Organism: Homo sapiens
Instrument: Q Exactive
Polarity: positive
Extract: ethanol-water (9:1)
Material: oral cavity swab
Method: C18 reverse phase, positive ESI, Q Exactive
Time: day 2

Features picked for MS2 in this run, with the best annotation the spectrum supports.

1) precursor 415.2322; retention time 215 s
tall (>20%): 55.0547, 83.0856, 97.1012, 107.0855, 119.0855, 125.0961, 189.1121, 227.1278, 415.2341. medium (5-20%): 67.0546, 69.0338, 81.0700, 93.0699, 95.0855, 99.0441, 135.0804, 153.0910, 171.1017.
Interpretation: The ion is C21H35O8+. (p = 0.94).
Peak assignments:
  m/z 55.0547 C4H7+
  m/z 67.0546 C5H7+
  m/z 69.0338 C4H5O+
  m/z 81.0700 C6H9+
  m/z 83.0856 C6H11+
  m/z 93.0699 C7H9+
  m/z 95.0855 C7H11+
  m/z 97.1012 C7H13+
  m/z 99.0441 C5H7O2+
  m/z 107.0855 C8H11+
  m/z 119.0855 C9H11+
  m/z 153.0910 C9H13O2+
  m/z 171.1017 C9H15O3+
  m/z 189.1121 C9H17O4+
  m/z 227.1278 C12H19O4+
  m/z 415.2341 C21H35O8+ (precursor)

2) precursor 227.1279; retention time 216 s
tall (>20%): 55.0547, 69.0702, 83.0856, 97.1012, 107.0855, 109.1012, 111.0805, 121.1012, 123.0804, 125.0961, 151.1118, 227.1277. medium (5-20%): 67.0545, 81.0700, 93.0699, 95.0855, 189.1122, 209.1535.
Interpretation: The ion is C12H19O4+. Possibly formed in the source. (p = 1.00).
Peak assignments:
  m/z 55.0547 C4H7+
  m/z 67.0545 C5H7+
  m/z 69.0702 C5H9+
  m/z 81.0700 C6H9+
  m/z 83.0856 C6H11+
  m/z 93.0699 C7H9+
  m/z 95.0855 C7H11+
  m/z 97.1012 C7H13+
  m/z 107.0855 C8H11+
  m/z 109.1012 C8H13+
  m/z 111.0805 C7H11O+
  m/z 151.1118 C10H15O+ (C2H4O3 lost)
  m/z 189.1122 C9H17O4+ (C3H2 lost)
  m/z 227.1277 C12H19O4+ (precursor)

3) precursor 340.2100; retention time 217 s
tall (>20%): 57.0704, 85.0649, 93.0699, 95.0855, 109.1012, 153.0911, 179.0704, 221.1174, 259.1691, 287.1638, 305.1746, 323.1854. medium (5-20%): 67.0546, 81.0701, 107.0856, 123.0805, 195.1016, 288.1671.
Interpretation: Likely formula C18H26O5 ([M+NH4]+, ion C18H30NO5+). (p = 0.98).
Peak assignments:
  m/z 57.0704 C4H9+
  m/z 67.0546 C5H7+
  m/z 81.0701 C6H9+
  m/z 85.0649 C5H9O+
  m/z 93.0699 C7H9+
  m/z 95.0855 C7H11+
  m/z 107.0856 C8H11+
  m/z 109.1012 C8H13+
  m/z 153.0911 C9H13O2+
  m/z 179.0704 C10H11O3+
  m/z 195.1016 C11H15O3+
  m/z 221.1174 C13H17O3+
  m/z 259.1691 C17H23O2+ (CH7NO3 lost)
  m/z 287.1638 C18H23O3+ (2 H2O + NH3 lost)
  m/z 305.1746 C18H25O4+ (H2O + NH3 lost)
  m/z 323.1854 C18H27O5+ (NH3 lost)

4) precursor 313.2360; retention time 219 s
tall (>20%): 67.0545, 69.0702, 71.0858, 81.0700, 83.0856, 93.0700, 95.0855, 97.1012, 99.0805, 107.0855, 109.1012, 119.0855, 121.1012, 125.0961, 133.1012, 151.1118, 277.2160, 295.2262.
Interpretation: Level 3: related to FA 18:3;O, with +H2O (+18.0106 Da). 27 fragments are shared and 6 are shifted. That gives C18H33O4+. Likely change: water added: a hydrated form, or a less dehydrated ion of the same compound. The link is tentative.
Peak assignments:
  m/z 67.0545 C5H7+
  m/z 69.0702 C5H9+
  m/z 71.0858 C5H11+
  m/z 81.0700 C6H9+
  m/z 83.0856 C6H11+
  m/z 93.0700 C7H9+
  m/z 95.0855 C7H11+
  m/z 97.1012 C7H13+
  m/z 99.0805 C6H11O+
  m/z 107.0855 C8H11+
  m/z 109.1012 C8H13+
  m/z 119.0855 C9H11+
  m/z 151.1118 C10H15O+
  m/z 277.2160 C18H29O2+ (2 H2O lost)
  m/z 295.2262 C18H31O3+ (H2O lost)

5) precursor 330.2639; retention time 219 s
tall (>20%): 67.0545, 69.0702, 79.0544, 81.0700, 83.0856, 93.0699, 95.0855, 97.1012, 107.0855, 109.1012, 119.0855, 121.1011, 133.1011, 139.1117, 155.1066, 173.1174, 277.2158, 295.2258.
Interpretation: Likely formula C18H32O4 ([M+NH4]+, ion C18H36NO4+). (p = 0.99).
Peak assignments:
  m/z 67.0545 C5H7+
  m/z 69.0702 C5H9+
  m/z 79.0544 C6H7+
  m/z 81.0700 C6H9+
  m/z 83.0856 C6H11+
  m/z 93.0699 C7H9+
  m/z 95.0855 C7H11+
  m/z 97.1012 C7H13+
  m/z 107.0855 C8H11+
  m/z 109.1012 C8H13+
  m/z 119.0855 C9H11+
  m/z 139.1117 C9H15O+
  m/z 155.1066 C9H15O2+
  m/z 173.1174 C9H17O3+
  m/z 277.2158 C18H29O2+ (2 H2O + NH3 lost)
  m/z 295.2258 C18H31O3+ (H2O + NH3 lost)

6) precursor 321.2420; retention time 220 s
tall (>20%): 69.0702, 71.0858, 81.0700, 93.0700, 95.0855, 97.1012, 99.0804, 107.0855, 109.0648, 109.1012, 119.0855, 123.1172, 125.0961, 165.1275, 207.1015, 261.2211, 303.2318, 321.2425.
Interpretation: The ion is C20H33O3+. (p = 1.00).
Peak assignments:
  m/z 69.0702 C5H9+
  m/z 71.0858 C5H11+
  m/z 81.0700 C6H9+
  m/z 93.0700 C7H9+
  m/z 95.0855 C7H11+
  m/z 97.1012 C7H13+
  m/z 99.0804 C6H11O+
  m/z 107.0855 C8H11+
  m/z 109.0648 C7H9O+
  m/z 109.1012 C8H13+
  m/z 119.0855 C9H11+
  m/z 123.1172 C9H15+
  m/z 165.1275 C11H17O+
  m/z 207.1015 C12H15O3+
  m/z 261.2211 C18H29O+ (C2H4O2 lost)
  m/z 303.2318 C20H31O2+ (H2O lost)
  m/z 321.2425 C20H33O3+ (precursor)

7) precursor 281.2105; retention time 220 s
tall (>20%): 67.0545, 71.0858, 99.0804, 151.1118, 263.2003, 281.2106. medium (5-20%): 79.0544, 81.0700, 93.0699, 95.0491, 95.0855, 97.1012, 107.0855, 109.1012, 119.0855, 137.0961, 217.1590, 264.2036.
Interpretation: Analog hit: FA 18:3;O | [M+H]+ | delta -14.0157 | -CH2. (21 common, 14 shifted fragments) So [M+H]+ of C17H28O3. Likely change: one CH2 fewer (demethylated form or lower homolog). Treat the relationship as a lead only.
Peak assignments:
  m/z 67.0545 C5H7+
  m/z 71.0858 C5H11+
  m/z 79.0544 C6H7+
  m/z 81.0700 C6H9+
  m/z 93.0699 C7H9+
  m/z 95.0491 C6H7O+
  m/z 95.0855 C7H11+
  m/z 97.1012 C7H13+
  m/z 99.0804 C6H11O+
  m/z 107.0855 C8H11+
  m/z 109.1012 C8H13+
  m/z 119.0855 C9H11+
  m/z 137.0961 C9H13O+
  m/z 151.1118 C10H15O+
  m/z 263.2003 C17H27O2+ (H2O lost)
  m/z 281.2106 C17H29O3+ (precursor)

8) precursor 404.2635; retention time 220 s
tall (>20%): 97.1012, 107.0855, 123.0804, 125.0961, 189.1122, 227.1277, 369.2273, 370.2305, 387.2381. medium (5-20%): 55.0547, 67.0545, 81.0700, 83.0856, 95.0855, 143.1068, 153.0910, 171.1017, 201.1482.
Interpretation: Likely formula C20H34O7 ([M+NH4]+, ion C20H38NO7+). (p = 0.96).
Peak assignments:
  m/z 55.0547 C4H7+
  m/z 67.0545 C5H7+
  m/z 81.0700 C6H9+
  m/z 83.0856 C6H11+
  m/z 95.0855 C7H11+
  m/z 97.1012 C7H13+
  m/z 107.0855 C8H11+
  m/z 143.1068 C8H15O2+
  m/z 153.0910 C9H13O2+
  m/z 171.1017 C9H15O3+
  m/z 189.1122 C9H17O4+
  m/z 201.1482 C11H21O3+
  m/z 227.1277 C12H19O4+
  m/z 369.2273 C20H33O6+ (H2O + NH3 lost)
  m/z 387.2381 C20H35O7+ (NH3 lost)

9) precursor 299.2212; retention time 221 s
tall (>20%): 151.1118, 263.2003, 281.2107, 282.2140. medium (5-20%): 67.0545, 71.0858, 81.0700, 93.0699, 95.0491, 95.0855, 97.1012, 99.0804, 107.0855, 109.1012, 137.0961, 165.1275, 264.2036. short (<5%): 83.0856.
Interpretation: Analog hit: FA 18:2;O | [M+H]+ | delta +1.9793 | +O -CH2. 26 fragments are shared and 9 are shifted. Ion C17H31O4+, neutral C17H30O4. The scaffold is a hypothesis.
Peak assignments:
  m/z 67.0545 C5H7+
  m/z 71.0858 C5H11+
  m/z 81.0700 C6H9+
  m/z 83.0856 C6H11+
  m/z 93.0699 C7H9+
  m/z 95.0491 C6H7O+
  m/z 95.0855 C7H11+
  m/z 97.1012 C7H13+
  m/z 99.0804 C6H11O+
  m/z 107.0855 C8H11+
  m/z 109.1012 C8H13+
  m/z 137.0961 C9H13O+
  m/z 151.1118 C10H15O+
  m/z 165.1275 C11H17O+
  m/z 263.2003 C17H27O2+ (2 H2O lost)
  m/z 281.2107 C17H29O3+ (H2O lost)

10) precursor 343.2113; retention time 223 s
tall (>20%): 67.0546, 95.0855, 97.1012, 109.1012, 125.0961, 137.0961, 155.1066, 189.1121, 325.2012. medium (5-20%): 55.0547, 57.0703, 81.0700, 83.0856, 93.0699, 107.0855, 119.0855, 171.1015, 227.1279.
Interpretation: The ion is C18H31O6+. (p = 0.96).
Peak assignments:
  m/z 55.0547 C4H7+
  m/z 57.0703 C4H9+
  m/z 67.0546 C5H7+
  m/z 81.0700 C6H9+
  m/z 83.0856 C6H11+
  m/z 93.0699 C7H9+
  m/z 95.0855 C7H11+
  m/z 97.1012 C7H13+
  m/z 107.0855 C8H11+
  m/z 109.1012 C8H13+
  m/z 119.0855 C9H11+
  m/z 137.0961 C9H13O+
  m/z 155.1066 C9H15O2+
  m/z 171.1015 C9H15O3+
  m/z 189.1121 C9H17O4+
  m/z 227.1279 C12H19O4+
  m/z 325.2012 C18H29O5+ (H2O lost)

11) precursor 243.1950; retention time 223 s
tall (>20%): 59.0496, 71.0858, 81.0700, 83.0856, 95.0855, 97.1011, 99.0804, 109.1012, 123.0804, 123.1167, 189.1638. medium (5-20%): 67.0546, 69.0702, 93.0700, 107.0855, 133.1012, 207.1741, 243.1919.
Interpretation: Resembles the [M+H]+ spectrum of FA 18:2;O (m/z 297.2424); the precursor differs by -C4H6. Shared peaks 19, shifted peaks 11. So [M+H]+ of C14H26O3. Treat the relationship as a lead only.
Peak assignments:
  m/z 67.0546 C5H7+
  m/z 69.0702 C5H9+
  m/z 71.0858 C5H11+
  m/z 81.0700 C6H9+
  m/z 83.0856 C6H11+
  m/z 93.0700 C7H9+
  m/z 95.0855 C7H11+
  m/z 97.1011 C7H13+
  m/z 99.0804 C6H11O+
  m/z 107.0855 C8H11+
  m/z 109.1012 C8H13+
  m/z 123.1167 C9H15+
  m/z 189.1638 C14H21+ (3 H2O lost)
  m/z 207.1741 C14H23O+ (2 H2O lost)

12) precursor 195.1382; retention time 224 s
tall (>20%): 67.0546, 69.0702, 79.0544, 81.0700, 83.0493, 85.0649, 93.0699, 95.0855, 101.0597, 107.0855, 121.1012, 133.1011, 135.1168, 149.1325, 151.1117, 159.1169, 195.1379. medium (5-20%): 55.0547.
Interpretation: The ion is C12H19O2+. (p = 1.00).
Peak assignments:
  m/z 55.0547 C4H7+
  m/z 67.0546 C5H7+
  m/z 69.0702 C5H9+
  m/z 79.0544 C6H7+
  m/z 81.0700 C6H9+
  m/z 83.0493 C5H7O+
  m/z 85.0649 C5H9O+
  m/z 93.0699 C7H9+
  m/z 95.0855 C7H11+
  m/z 101.0597 C5H9O2+ (C7H10 lost)
  m/z 107.0855 C8H11+ (C4H8O2 lost)
  m/z 135.1168 C10H15+ (C2H4O2 lost)
  m/z 149.1325 C11H17+ (CH2O2 lost)
  m/z 151.1117 C10H15O+ (C2H4O lost)
  m/z 159.1169 C12H15+ (2 H2O lost)
  m/z 195.1379 C12H19O2+ (precursor)

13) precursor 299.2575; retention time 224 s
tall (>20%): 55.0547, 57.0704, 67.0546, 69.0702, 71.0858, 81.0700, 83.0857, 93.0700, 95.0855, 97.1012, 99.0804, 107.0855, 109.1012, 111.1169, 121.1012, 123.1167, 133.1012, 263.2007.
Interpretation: The ion is C18H35O3+. (p = 1.00).
Peak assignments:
  m/z 55.0547 C4H7+
  m/z 57.0704 C4H9+
  m/z 67.0546 C5H7+
  m/z 69.0702 C5H9+
  m/z 71.0858 C5H11+
  m/z 81.0700 C6H9+
  m/z 83.0857 C6H11+
  m/z 93.0700 C7H9+
  m/z 95.0855 C7H11+
  m/z 97.1012 C7H13+
  m/z 99.0804 C6H11O+
  m/z 107.0855 C8H11+
  m/z 109.1012 C8H13+
  m/z 111.1169 C8H15+
  m/z 123.1167 C9H15+

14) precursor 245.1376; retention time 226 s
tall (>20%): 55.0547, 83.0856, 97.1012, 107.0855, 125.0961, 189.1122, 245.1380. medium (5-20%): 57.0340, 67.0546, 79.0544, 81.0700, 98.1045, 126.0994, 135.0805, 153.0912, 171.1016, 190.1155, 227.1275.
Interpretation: The ion is C12H21O5+. (p = 1.00).
Peak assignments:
  m/z 55.0547 C4H7+
  m/z 57.0340 C3H5O+
  m/z 67.0546 C5H7+
  m/z 79.0544 C6H7+
  m/z 81.0700 C6H9+
  m/z 83.0856 C6H11+
  m/z 97.1012 C7H13+
  m/z 107.0855 C8H11+
  m/z 153.0912 C9H13O2+ (C3H8O3 lost)
  m/z 171.1016 C9H15O3+ (C3H6O2 lost)
  m/z 189.1122 C9H17O4+ (C3H4O lost)
  m/z 227.1275 C12H19O4+ (H2O lost)
  m/z 245.1380 C12H21O5+ (precursor)

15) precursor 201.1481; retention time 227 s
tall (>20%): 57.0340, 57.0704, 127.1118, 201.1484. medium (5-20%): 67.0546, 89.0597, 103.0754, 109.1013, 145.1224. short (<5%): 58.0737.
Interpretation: The ion is C11H21O3+. (p = 1.00).
Peak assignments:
  m/z 57.0340 C3H5O+
  m/z 57.0704 C4H9+
  m/z 67.0546 C5H7+
  m/z 103.0754 C5H11O2+ (C6H10O lost)
  m/z 109.1013 C8H13+ (C3H8O3 lost)
  m/z 127.1118 C8H15O+ (C3H6O2 lost)
  m/z 145.1224 C8H17O2+ (C3H4O lost)
  m/z 201.1484 C11H21O3+ (precursor)

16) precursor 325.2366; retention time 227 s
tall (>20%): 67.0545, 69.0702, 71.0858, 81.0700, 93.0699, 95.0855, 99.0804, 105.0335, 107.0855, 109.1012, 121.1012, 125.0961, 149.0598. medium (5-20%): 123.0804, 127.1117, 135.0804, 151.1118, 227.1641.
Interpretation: Likely formula C19H32O4 ([M+H]+, ion C19H33O4+). (p = 0.98).
Peak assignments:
  m/z 67.0545 C5H7+
  m/z 69.0702 C5H9+
  m/z 71.0858 C5H11+
  m/z 81.0700 C6H9+
  m/z 93.0699 C7H9+
  m/z 95.0855 C7H11+
  m/z 99.0804 C6H11O+
  m/z 105.0335 C7H5O+
  m/z 107.0855 C8H11+
  m/z 109.1012 C8H13+
  m/z 127.1117 C8H15O+
  m/z 149.0598 C9H9O2+
  m/z 151.1118 C10H15O+
  m/z 227.1641 C13H23O3+ (C6H10O lost)

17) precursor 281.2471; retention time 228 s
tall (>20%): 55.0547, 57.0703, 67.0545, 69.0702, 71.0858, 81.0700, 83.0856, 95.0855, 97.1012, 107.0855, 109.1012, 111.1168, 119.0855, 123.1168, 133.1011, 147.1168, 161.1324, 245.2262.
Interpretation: The ion is C18H33O2+. Likely class: Fatty Acyls. (p = 1.00).
Peak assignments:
  m/z 55.0547 C4H7+
  m/z 57.0703 C4H9+
  m/z 67.0545 C5H7+
  m/z 69.0702 C5H9+
  m/z 71.0858 C5H11+
  m/z 81.0700 C6H9+
  m/z 83.0856 C6H11+
  m/z 95.0855 C7H11+
  m/z 97.1012 C7H13+
  m/z 107.0855 C8H11+
  m/z 109.1012 C8H13+
  m/z 111.1168 C8H15+
  m/z 119.0855 C9H11+
  m/z 123.1168 C9H15+
  m/z 147.1168 C11H15+
  m/z 245.2262 C18H29+ (2 H2O lost)

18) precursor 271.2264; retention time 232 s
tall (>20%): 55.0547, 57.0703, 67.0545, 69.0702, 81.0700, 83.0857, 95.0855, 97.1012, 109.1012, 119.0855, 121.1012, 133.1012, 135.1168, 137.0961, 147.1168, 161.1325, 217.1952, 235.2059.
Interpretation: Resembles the [M+H]+ spectrum of 16-hydroxypalmitic acid (O=C(O)CCCCCCCCCCCCCCCO, m/z 273.2424); the precursor differs by -H2. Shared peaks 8, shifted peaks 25. Ion C16H31O3+, neutral C16H30O3. Reads as two fewer hydrogens (one more ring or double bond). The scaffold is a hypothesis.
Peak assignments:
  m/z 55.0547 C4H7+
  m/z 57.0703 C4H9+
  m/z 67.0545 C5H7+
  m/z 69.0702 C5H9+
  m/z 81.0700 C6H9+
  m/z 83.0857 C6H11+
  m/z 95.0855 C7H11+
  m/z 97.1012 C7H13+
  m/z 109.1012 C8H13+
  m/z 119.0855 C9H11+
  m/z 135.1168 C10H15+
  m/z 137.0961 C9H13O+
  m/z 147.1168 C11H15+
  m/z 217.1952 C16H25+ (3 H2O lost)
  m/z 235.2059 C16H27O+ (2 H2O lost)

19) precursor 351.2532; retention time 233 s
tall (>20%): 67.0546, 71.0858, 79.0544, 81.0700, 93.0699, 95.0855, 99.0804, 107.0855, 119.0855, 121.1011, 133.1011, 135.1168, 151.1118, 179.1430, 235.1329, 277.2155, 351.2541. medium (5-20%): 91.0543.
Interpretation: The ion is C21H35O4+. (p = 1.00).
Peak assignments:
  m/z 67.0546 C5H7+
  m/z 71.0858 C5H11+
  m/z 79.0544 C6H7+
  m/z 81.0700 C6H9+
  m/z 91.0543 C7H7+
  m/z 93.0699 C7H9+
  m/z 95.0855 C7H11+
  m/z 99.0804 C6H11O+
  m/z 107.0855 C8H11+
  m/z 119.0855 C9H11+
  m/z 135.1168 C10H15+
  m/z 151.1118 C10H15O+
  m/z 179.1430 C12H19O+
  m/z 235.1329 C14H19O3+
  m/z 277.2155 C18H29O2+ (C3H6O2 lost)
  m/z 351.2541 C21H35O4+ (precursor)

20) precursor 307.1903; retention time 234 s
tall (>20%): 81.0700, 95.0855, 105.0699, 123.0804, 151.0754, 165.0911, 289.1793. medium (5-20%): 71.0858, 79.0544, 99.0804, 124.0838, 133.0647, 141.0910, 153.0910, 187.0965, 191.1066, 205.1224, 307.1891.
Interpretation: The ion is C18H27O4+. (p = 1.00).
Peak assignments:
  m/z 71.0858 C5H11+
  m/z 79.0544 C6H7+
  m/z 81.0700 C6H9+
  m/z 95.0855 C7H11+
  m/z 99.0804 C6H11O+
  m/z 105.0699 C8H9+
  m/z 133.0647 C9H9O+
  m/z 141.0910 C8H13O2+
  m/z 151.0754 C9H11O2+
  m/z 153.0910 C9H13O2+
  m/z 165.0911 C10H13O2+
  m/z 187.0965 C9H15O4+
  m/z 191.1066 C12H15O2+
  m/z 205.1224 C13H17O2+
  m/z 289.1793 C18H25O3+ (H2O lost)
  m/z 307.1891 C18H27O4+ (precursor)

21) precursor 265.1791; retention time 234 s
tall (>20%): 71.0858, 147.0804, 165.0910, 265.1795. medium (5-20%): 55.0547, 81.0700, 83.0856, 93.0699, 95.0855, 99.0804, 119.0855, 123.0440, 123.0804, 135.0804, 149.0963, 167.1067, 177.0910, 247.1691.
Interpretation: The ion is C16H25O3+. (p = 1.00).
Peak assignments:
  m/z 55.0547 C4H7+
  m/z 71.0858 C5H11+
  m/z 81.0700 C6H9+
  m/z 83.0856 C6H11+
  m/z 93.0699 C7H9+
  m/z 95.0855 C7H11+
  m/z 99.0804 C6H11O+
  m/z 119.0855 C9H11+
  m/z 123.0440 C7H7O2+
  m/z 147.0804 C10H11O+
  m/z 149.0963 C10H13O+
  m/z 165.0910 C10H13O2+
  m/z 167.1067 C10H15O2+ (C6H10O lost)
  m/z 177.0910 C11H13O2+ (C5H12O lost)
  m/z 247.1691 C16H23O2+ (H2O lost)
  m/z 265.1795 C16H25O3+ (precursor)

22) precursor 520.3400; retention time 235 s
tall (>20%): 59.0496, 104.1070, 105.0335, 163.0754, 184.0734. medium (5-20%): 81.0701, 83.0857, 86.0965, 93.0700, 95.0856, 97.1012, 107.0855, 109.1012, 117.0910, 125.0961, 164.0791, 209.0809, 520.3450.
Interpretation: [M+H]+ of LPC 18:2, C26H50NO7P (rule-based lipid annotation).
Peak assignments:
  m/z 59.0496 C3H7O+
  m/z 81.0701 C6H9+
  m/z 83.0857 C6H11+
  m/z 86.0965 C5H12N+
  m/z 93.0700 C7H9+
  m/z 95.0856 C7H11+
  m/z 97.1012 C7H13+
  m/z 104.1070 C5H14NO+
  m/z 105.0335 C7H5O+
  m/z 107.0855 C8H11+
  m/z 109.1012 C8H13+
  m/z 117.0910 C6H13O2+
  m/z 163.0754 C10H11O2+
  m/z 184.0734 C5H15NO4P+
  m/z 209.0809 C11H13O4+
  m/z 520.3450 C26H51NO7P+ (precursor)

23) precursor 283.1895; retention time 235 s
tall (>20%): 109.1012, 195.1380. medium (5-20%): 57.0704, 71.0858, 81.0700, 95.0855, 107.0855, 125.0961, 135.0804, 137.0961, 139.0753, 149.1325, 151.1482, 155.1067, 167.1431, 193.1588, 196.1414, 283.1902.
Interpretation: Likely formula C16H26O4 ([M+H]+, ion C16H27O4+). (p = 0.93).
Peak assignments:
  m/z 57.0704 C4H9+
  m/z 71.0858 C5H11+
  m/z 81.0700 C6H9+
  m/z 95.0855 C7H11+
  m/z 107.0855 C8H11+
  m/z 109.1012 C8H13+
  m/z 137.0961 C9H13O+
  m/z 139.0753 C8H11O2+
  m/z 149.1325 C11H17+
  m/z 151.1482 C11H19+
  m/z 155.1067 C9H15O2+
  m/z 167.1431 C11H19O+
  m/z 193.1588 C13H21O+ (C3H6O3 lost)
  m/z 195.1380 C12H19O2+ (C4H8O2 lost)
  m/z 283.1902 C16H27O4+ (precursor)

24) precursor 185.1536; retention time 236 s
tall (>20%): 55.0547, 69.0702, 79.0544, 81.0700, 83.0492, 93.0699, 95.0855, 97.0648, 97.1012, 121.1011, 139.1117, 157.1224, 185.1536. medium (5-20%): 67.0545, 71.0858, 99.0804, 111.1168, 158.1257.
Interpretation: The ion is C11H21O2+. (p = 0.99).
Peak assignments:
  m/z 55.0547 C4H7+
  m/z 67.0545 C5H7+
  m/z 69.0702 C5H9+
  m/z 71.0858 C5H11+
  m/z 79.0544 C6H7+
  m/z 81.0700 C6H9+
  m/z 83.0492 C5H7O+
  m/z 93.0699 C7H9+ (C4H12O2 lost)
  m/z 95.0855 C7H11+ (C4H10O2 lost)
  m/z 97.0648 C6H9O+ (C5H12O lost)
  m/z 97.1012 C7H13+ (C4H8O2 lost)
  m/z 99.0804 C6H11O+ (C5H10O lost)
  m/z 111.1168 C8H15+ (C3H6O2 lost)
  m/z 139.1117 C9H15O+ (C2H6O lost)
  m/z 157.1224 C9H17O2+ (C2H4 lost)
  m/z 185.1536 C11H21O2+ (precursor)

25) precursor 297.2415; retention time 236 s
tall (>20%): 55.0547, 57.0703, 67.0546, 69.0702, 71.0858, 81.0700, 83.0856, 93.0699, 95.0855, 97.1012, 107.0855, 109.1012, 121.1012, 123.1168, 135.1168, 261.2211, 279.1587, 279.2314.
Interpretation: The ion is C18H33O3+. (p = 1.00).
Peak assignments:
  m/z 55.0547 C4H7+
  m/z 57.0703 C4H9+
  m/z 67.0546 C5H7+
  m/z 69.0702 C5H9+
  m/z 71.0858 C5H11+
  m/z 81.0700 C6H9+
  m/z 83.0856 C6H11+
  m/z 93.0699 C7H9+
  m/z 95.0855 C7H11+
  m/z 97.1012 C7H13+
  m/z 107.0855 C8H11+
  m/z 109.1012 C8H13+
  m/z 123.1168 C9H15+
  m/z 135.1168 C10H15+
  m/z 261.2211 C18H29O+ (2 H2O lost)
  m/z 279.2314 C18H31O2+ (H2O lost)

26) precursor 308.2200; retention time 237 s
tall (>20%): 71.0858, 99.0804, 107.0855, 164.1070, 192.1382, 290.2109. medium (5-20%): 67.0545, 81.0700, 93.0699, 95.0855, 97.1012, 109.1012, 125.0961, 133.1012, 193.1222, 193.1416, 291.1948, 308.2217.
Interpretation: Likely formula C18H29NO3 ([M+H]+, ion C18H30NO3+). (p = 0.91).
Peak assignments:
  m/z 67.0545 C5H7+
  m/z 71.0858 C5H11+
  m/z 81.0700 C6H9+
  m/z 93.0699 C7H9+
  m/z 95.0855 C7H11+
  m/z 97.1012 C7H13+
  m/z 99.0804 C6H11O+
  m/z 107.0855 C8H11+
  m/z 109.1012 C8H13+
  m/z 164.1070 C10H14NO+
  m/z 192.1382 C12H18NO+
  m/z 193.1222 C12H17O2+
  m/z 290.2109 C18H28NO2+ (H2O lost)
  m/z 291.1948 C18H27O3+ (NH3 lost)
  m/z 308.2217 C18H30NO3+ (precursor)

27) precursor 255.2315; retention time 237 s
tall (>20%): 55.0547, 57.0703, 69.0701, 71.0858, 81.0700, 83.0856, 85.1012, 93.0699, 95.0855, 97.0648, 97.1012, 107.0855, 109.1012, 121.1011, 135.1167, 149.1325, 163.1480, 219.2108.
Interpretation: The ion is C16H31O2+. (p = 1.00).
Peak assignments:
  m/z 55.0547 C4H7+
  m/z 57.0703 C4H9+
  m/z 69.0701 C5H9+
  m/z 71.0858 C5H11+
  m/z 81.0700 C6H9+
  m/z 83.0856 C6H11+
  m/z 85.1012 C6H13+
  m/z 93.0699 C7H9+
  m/z 95.0855 C7H11+
  m/z 97.0648 C6H9O+
  m/z 97.1012 C7H13+
  m/z 107.0855 C8H11+
  m/z 109.1012 C8H13+
  m/z 135.1167 C10H15+
  m/z 219.2108 C16H27+ (2 H2O lost)

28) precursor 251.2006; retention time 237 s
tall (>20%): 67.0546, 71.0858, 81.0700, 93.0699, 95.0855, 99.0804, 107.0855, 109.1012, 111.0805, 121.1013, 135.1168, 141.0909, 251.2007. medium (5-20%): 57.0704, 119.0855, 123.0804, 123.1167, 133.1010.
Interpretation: The ion is C16H27O2+. (p = 1.00).
Peak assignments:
  m/z 57.0704 C4H9+
  m/z 67.0546 C5H7+
  m/z 71.0858 C5H11+
  m/z 81.0700 C6H9+
  m/z 93.0699 C7H9+
  m/z 95.0855 C7H11+
  m/z 99.0804 C6H11O+
  m/z 107.0855 C8H11+
  m/z 109.1012 C8H13+
  m/z 111.0805 C7H11O+
  m/z 119.0855 C9H11+
  m/z 123.1167 C9H15+
  m/z 135.1168 C10H15+
  m/z 141.0909 C8H13O2+
  m/z 251.2007 C16H27O2+ (precursor)

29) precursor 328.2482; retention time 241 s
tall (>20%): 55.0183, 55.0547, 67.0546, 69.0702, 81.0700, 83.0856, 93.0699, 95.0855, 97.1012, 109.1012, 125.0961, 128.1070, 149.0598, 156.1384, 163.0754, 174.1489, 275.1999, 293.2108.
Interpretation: The ion is C18H34NO4+. (p = 1.00).
Peak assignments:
  m/z 55.0183 C3H3O+
  m/z 55.0547 C4H7+
  m/z 67.0546 C5H7+
  m/z 69.0702 C5H9+
  m/z 81.0700 C6H9+
  m/z 83.0856 C6H11+
  m/z 93.0699 C7H9+
  m/z 95.0855 C7H11+
  m/z 97.1012 C7H13+
  m/z 109.1012 C8H13+
  m/z 149.0598 C9H9O2+
  m/z 156.1384 C9H18NO+
  m/z 163.0754 C10H11O2+
  m/z 174.1489 C9H20NO2+
  m/z 275.1999 C18H27O2+ (2 H2O + NH3 lost)
  m/z 293.2108 C18H29O3+ (H2O + NH3 lost)
